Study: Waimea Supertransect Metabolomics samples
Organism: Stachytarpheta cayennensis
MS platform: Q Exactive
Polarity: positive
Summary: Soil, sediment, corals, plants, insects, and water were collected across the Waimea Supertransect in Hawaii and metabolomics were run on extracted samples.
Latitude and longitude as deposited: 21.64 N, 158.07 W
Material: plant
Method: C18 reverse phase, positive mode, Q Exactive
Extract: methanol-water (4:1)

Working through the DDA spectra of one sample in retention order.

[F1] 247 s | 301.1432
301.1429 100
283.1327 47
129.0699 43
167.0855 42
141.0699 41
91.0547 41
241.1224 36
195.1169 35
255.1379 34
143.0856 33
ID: The ion is C18H21O4+.
Peak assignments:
301.1429 precursor
283.1327 C18H19O3+ loss of H2O
255.1379 C17H19O2+ loss of CH2O2
241.1224 C16H17O2+ loss of C2H4O2
195.1169 C15H15+
167.0855 C13H11+
143.0856 C11H11+
141.0699 C11H9+
129.0699 C10H9+
91.0547 C7H7+

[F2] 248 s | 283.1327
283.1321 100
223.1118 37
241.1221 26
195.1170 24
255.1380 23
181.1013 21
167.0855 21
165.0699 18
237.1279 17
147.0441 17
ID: The ion is C18H19O3+.
Peak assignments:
283.1321 precursor
255.1380 C17H19O2+ loss of CO
241.1221 C16H17O2+ loss of C2H2O
237.1279 C17H17O+ loss of CH2O2
223.1118 C16H15O+ loss of C2H4O2
195.1170 C15H15+ loss of C3H4O3
181.1013 C14H13+
167.0855 C13H11+
165.0699 C13H9+
147.0441 C9H7O2+

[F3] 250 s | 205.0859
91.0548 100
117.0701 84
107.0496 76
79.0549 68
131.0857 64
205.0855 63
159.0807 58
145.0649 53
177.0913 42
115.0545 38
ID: The ion is C12H13O3+.
Peak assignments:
205.0855 precursor
177.0913 C11H13O2+ loss of CO
159.0807 C11H11O+ loss of CH2O2
145.0649 C10H9O+ loss of C2H4O2
131.0857 C10H11+ loss of C2H2O3
117.0701 C9H9+ loss of C3H4O3
115.0545 C9H7+ loss of C3H6O3
107.0496 C7H7O+ loss of C5H6O2
91.0548 C7H7+
79.0549 C6H7+

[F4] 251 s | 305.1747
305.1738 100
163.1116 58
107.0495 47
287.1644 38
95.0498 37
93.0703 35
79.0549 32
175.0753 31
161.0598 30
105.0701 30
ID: The ion is C18H25O4+.
Peak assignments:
305.1738 precursor
287.1644 C18H23O3+ loss of H2O
175.0753 C11H11O2+
163.1116 C11H15O+
161.0598 C10H9O2+
107.0495 C7H7O+
105.0701 C8H9+
95.0498 C6H7O+
93.0703 C7H9+
79.0549 C6H7+

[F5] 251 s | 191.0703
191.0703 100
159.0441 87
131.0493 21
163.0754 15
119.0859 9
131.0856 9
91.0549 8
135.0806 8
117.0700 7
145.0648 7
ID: The ion is C11H11O3+.
Peak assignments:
191.0703 precursor
163.0754 C10H11O2+ loss of CO
159.0441 C10H7O2+ loss of CH4O
145.0648 C10H9O+ loss of CH2O2
135.0806 C9H11O+ loss of C2O2
131.0493 C9H7O+ loss of C2H4O2
119.0859 C9H11+ loss of C2O3
117.0700 C9H9+ loss of C2H2O3
91.0549 C7H7+

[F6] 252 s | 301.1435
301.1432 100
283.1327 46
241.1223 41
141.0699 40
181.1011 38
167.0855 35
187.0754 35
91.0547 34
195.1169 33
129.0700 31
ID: The ion is C18H21O4+.
Peak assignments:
301.1432 precursor
283.1327 C18H19O3+ loss of H2O
241.1223 C16H17O2+ loss of C2H4O2
195.1169 C15H15+
187.0754 C12H11O2+
181.1011 C14H13+
167.0855 C13H11+
141.0699 C11H9+
129.0700 C10H9+
91.0547 C7H7+

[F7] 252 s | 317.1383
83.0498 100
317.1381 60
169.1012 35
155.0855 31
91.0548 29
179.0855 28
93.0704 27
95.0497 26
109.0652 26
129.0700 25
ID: The ion is C18H21O5+.
Peak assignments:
317.1381 precursor
179.0855 C14H11+
169.1012 C13H13+
155.0855 C12H11+
129.0700 C10H9+
109.0652 C7H9O+
95.0497 C6H7O+
93.0704 C7H9+
91.0548 C7H7+
83.0498 C5H7O+

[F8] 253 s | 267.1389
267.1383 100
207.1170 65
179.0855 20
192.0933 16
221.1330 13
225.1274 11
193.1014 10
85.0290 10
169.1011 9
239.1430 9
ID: The ion is C18H19O2+.
Possible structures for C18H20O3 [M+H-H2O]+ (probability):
Allogibberic acid, C=C1CC23CC1(O)CCC2c1cccc(C)c1C3C(=O)O 0.11
none of these 0.89
Peak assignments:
267.1383 precursor
239.1430 C17H19O+ loss of CO
225.1274 C16H17O+ loss of C2H2O
221.1330 C17H17+ loss of CH2O2
207.1170 C16H15+ loss of C2H4O2
193.1014 C15H13+ loss of C3H6O2
192.0933 C15H12+•
179.0855 C14H11+ loss of C4H8O2
169.1011 C13H13+ loss of C5H6O2
85.0290 C4H5O2+

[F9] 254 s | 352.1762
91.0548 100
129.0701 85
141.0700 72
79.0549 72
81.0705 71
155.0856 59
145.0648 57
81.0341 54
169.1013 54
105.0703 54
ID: Likely formula C18H22O6 ([M+NH4]+, ion C18H26NO6+).
Peak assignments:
169.1013 C13H13+
155.0856 C12H11+
145.0648 C10H9O+
141.0700 C11H9+
129.0701 C10H9+
105.0703 C8H9+
91.0548 C7H7+
81.0705 C6H9+
81.0341 C5H5O+
79.0549 C6H7+

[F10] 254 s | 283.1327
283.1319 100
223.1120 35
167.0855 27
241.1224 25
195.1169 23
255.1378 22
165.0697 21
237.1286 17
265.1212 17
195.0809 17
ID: The ion is C18H19O3+.
Peak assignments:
283.1319 precursor
255.1378 C17H19O2+ loss of CO
241.1224 C16H17O2+ loss of C2H2O
237.1286 C17H17O+ loss of CH2O2
223.1120 C16H15O+ loss of C2H4O2
195.1169 C15H15+ loss of C3H4O3
195.0809 C14H11O+ loss of C4H8O2
167.0855 C13H11+
165.0697 C13H9+

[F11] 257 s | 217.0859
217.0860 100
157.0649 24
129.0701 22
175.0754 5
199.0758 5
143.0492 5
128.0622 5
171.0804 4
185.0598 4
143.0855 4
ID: The ion is C13H13O3+.
Peak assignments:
217.0860 precursor
199.0758 C13H11O2+ loss of H2O
185.0598 C12H9O2+ loss of CH4O
175.0754 C11H11O2+ loss of C2H2O
171.0804 C12H11O+ loss of CH2O2
157.0649 C11H9O+ loss of C2H4O2
143.0855 C11H11+ loss of C2H2O3
143.0492 C10H7O+ loss of C3H6O2
129.0701 C10H9+ loss of C3H4O3
128.0622 C10H8+•

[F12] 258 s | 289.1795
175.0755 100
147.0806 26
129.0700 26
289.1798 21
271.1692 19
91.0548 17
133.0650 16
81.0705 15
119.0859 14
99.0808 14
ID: The ion is C18H25O3+.
Peak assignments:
289.1798 precursor
271.1692 C18H23O2+ loss of H2O
175.0755 C11H11O2+
147.0806 C10H11O+
133.0650 C9H9O+
129.0700 C10H9+
119.0859 C9H11+
99.0808 C6H11O+
91.0548 C7H7+
81.0705 C6H9+

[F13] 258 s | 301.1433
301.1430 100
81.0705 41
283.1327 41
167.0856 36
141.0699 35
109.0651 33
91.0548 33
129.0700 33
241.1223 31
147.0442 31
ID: The ion is C18H21O4+.
Peak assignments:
301.1430 precursor
283.1327 C18H19O3+ loss of H2O
241.1223 C16H17O2+ loss of C2H4O2
167.0856 C13H11+
147.0442 C9H7O2+
141.0699 C11H9+
129.0700 C10H9+
109.0651 C7H9O+
91.0548 C7H7+
81.0705 C6H9+

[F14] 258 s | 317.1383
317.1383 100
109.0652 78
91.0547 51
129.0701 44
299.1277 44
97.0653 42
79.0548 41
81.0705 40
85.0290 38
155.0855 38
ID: The ion is C18H21O5+.
Peak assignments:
317.1383 precursor
299.1277 C18H19O4+ loss of H2O
155.0855 C12H11+
129.0701 C10H9+
109.0652 C7H9O+
97.0653 C6H9O+
91.0547 C7H7+
85.0290 C4H5O2+
81.0705 C6H9+
79.0548 C6H7+

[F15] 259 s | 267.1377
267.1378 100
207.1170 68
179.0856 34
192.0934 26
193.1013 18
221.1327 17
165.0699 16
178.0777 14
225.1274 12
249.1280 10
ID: The ion is C18H19O2+.
Peak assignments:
267.1378 precursor
249.1280 C18H17O+ loss of H2O
225.1274 C16H17O+ loss of C2H2O
221.1327 C17H17+ loss of CH2O2
207.1170 C16H15+ loss of C2H4O2
193.1013 C15H13+ loss of C3H6O2
192.0934 C15H12+•
179.0856 C14H11+ loss of C4H8O2
178.0777 C14H10+•
165.0699 C13H9+

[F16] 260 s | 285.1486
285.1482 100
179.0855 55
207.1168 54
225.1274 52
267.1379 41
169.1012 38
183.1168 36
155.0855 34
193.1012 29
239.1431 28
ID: The ion is C18H21O3+.
Peak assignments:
285.1482 precursor
267.1379 C18H19O2+ loss of H2O
239.1431 C17H19O+ loss of CH2O2
225.1274 C16H17O+ loss of C2H4O2
207.1168 C16H15+ loss of C2H6O3
193.1012 C15H13+ loss of C3H8O3
183.1168 C14H15+
179.0855 C14H11+
169.1012 C13H13+
155.0855 C12H11+

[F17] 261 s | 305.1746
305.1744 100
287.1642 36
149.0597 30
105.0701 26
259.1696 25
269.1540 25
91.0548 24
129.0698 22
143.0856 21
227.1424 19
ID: The ion is C18H25O4+.
Peak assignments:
305.1744 precursor
287.1642 C18H23O3+ loss of H2O
269.1540 C18H21O2+ loss of 2 H2O
259.1696 C17H23O2+ loss of CH2O2
149.0597 C9H9O2+
143.0856 C11H11+
129.0698 C10H9+
105.0701 C8H9+
91.0548 C7H7+

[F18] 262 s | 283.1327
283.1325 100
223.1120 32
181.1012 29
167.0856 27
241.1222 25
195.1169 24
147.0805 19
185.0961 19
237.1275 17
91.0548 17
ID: The ion is C18H19O3+.
Peak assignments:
283.1325 precursor
241.1222 C16H17O2+ loss of C2H2O
237.1275 C17H17O+ loss of CH2O2
223.1120 C16H15O+ loss of C2H4O2
195.1169 C15H15+ loss of C3H4O3
185.0961 C13H13O+ loss of C5H6O2
181.1012 C14H13+
167.0856 C13H11+
147.0805 C10H11O+
91.0548 C7H7+

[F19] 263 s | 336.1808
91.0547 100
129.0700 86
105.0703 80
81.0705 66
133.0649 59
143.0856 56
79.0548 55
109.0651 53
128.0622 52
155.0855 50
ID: Likely formula C18H22O5 ([M+NH4]+, ion C18H26NO5+).
Peak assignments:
155.0855 C12H11+
143.0856 C11H11+
133.0649 C9H9O+
129.0700 C10H9+
128.0622 C10H8+•
109.0651 C7H9O+
105.0703 C8H9+
91.0547 C7H7+
81.0705 C6H9+
79.0548 C6H7+

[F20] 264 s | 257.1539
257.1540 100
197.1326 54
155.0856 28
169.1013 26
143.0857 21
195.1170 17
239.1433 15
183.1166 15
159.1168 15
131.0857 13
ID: The ion is C17H21O2+.
Peak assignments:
257.1540 precursor
239.1433 C17H19O+ loss of H2O
197.1326 C15H17+ loss of C2H4O2
195.1170 C15H15+ loss of C2H6O2
183.1166 C14H15+ loss of C3H6O2
169.1013 C13H13+ loss of C4H8O2
159.1168 C12H15+ loss of C5H6O2
155.0856 C12H11+
143.0857 C11H11+
131.0857 C10H11+

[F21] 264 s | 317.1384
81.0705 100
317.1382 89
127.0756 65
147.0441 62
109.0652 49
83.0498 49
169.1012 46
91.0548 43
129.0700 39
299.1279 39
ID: The ion is C18H21O5+.
Peak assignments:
317.1382 precursor
299.1279 C18H19O4+ loss of H2O
169.1012 C13H13+
147.0441 C9H7O2+
129.0700 C10H9+
127.0756 C7H11O2+
109.0652 C7H9O+
91.0548 C7H7+
83.0498 C5H7O+
81.0705 C6H9+

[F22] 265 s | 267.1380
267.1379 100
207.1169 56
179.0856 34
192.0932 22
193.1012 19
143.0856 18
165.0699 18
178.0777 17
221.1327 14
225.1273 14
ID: The ion is C18H19O2+.
Peak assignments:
267.1379 precursor
225.1273 C16H17O+ loss of C2H2O
221.1327 C17H17+ loss of CH2O2
207.1169 C16H15+ loss of C2H4O2
193.1012 C15H13+ loss of C3H6O2
192.0932 C15H12+•
179.0856 C14H11+ loss of C4H8O2
178.0777 C14H10+•
165.0699 C13H9+
143.0856 C11H11+

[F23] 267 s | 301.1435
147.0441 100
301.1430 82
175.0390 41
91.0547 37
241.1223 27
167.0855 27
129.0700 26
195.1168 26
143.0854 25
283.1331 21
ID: The ion is C18H21O4+.
Peak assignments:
301.1430 precursor
283.1331 C18H19O3+ loss of H2O
241.1223 C16H17O2+ loss of C2H4O2
195.1168 C15H15+
175.0390 C10H7O3+
167.0855 C13H11+
147.0441 C9H7O2+
143.0854 C11H11+
129.0700 C10H9+
91.0547 C7H7+

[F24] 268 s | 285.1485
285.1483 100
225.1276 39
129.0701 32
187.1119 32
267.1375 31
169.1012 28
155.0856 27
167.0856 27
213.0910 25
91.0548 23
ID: The ion is C18H21O3+.
Peak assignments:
285.1483 precursor
267.1375 C18H19O2+ loss of H2O
225.1276 C16H17O+ loss of C2H4O2
213.0910 C14H13O2+ loss of C4H8O
187.1119 C13H15O+ loss of C5H6O2
169.1012 C13H13+
167.0856 C13H11+
155.0856 C12H11+
129.0701 C10H9+
91.0548 C7H7+

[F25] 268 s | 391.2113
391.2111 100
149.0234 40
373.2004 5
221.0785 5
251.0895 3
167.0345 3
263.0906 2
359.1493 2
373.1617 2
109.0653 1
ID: The ion is C22H31O6+.
Peak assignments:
391.2111 precursor
373.2004 C22H29O5+ loss of H2O
167.0345 C8H7O4+
149.0234 C8H5O3+

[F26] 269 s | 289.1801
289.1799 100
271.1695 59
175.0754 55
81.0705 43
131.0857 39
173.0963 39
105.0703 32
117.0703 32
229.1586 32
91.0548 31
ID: The ion is C18H25O3+.
Peak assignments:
289.1799 precursor
271.1695 C18H23O2+ loss of H2O
229.1586 C16H21O+ loss of C2H4O2
175.0754 C11H11O2+
173.0963 C12H13O+
131.0857 C10H11+
117.0703 C9H9+
105.0703 C8H9+
91.0548 C7H7+
81.0705 C6H9+

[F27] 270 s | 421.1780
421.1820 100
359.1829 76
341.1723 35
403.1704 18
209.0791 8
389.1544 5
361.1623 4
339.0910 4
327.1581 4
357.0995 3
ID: Not annotated.

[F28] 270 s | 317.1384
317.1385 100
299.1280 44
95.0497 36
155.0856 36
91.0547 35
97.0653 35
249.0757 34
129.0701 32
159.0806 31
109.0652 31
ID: The ion is C18H21O5+.
Peak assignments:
317.1385 precursor
299.1280 C18H19O4+ loss of H2O
249.0757 C13H13O5+ loss of C5H8
159.0806 C11H11O+
155.0856 C12H11+
129.0701 C10H9+
109.0652 C7H9O+
97.0653 C6H9O+
95.0497 C6H7O+
91.0547 C7H7+

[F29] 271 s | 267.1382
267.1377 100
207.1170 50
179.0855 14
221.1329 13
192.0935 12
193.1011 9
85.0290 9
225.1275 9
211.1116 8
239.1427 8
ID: The ion is C18H19O2+.
Peak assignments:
267.1377 precursor
239.1427 C17H19O+ loss of CO
225.1275 C16H17O+ loss of C2H2O
221.1329 C17H17+ loss of CH2O2
211.1116 C15H15O+ loss of C3H4O
207.1170 C16H15+ loss of C2H4O2
193.1011 C15H13+ loss of C3H6O2
192.0935 C15H12+•
179.0855 C14H11+ loss of C4H8O2
85.0290 C4H5O2+

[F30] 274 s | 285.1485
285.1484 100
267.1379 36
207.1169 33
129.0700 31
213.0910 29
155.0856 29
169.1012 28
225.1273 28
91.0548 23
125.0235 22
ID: The ion is C18H21O3+.
Peak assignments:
285.1484 precursor
267.1379 C18H19O2+ loss of H2O
225.1273 C16H17O+ loss of C2H4O2
213.0910 C14H13O2+ loss of C4H8O
207.1169 C16H15+ loss of C2H6O3
169.1012 C13H13+
155.0856 C12H11+
129.0700 C10H9+
125.0235 C6H5O3+
91.0548 C7H7+
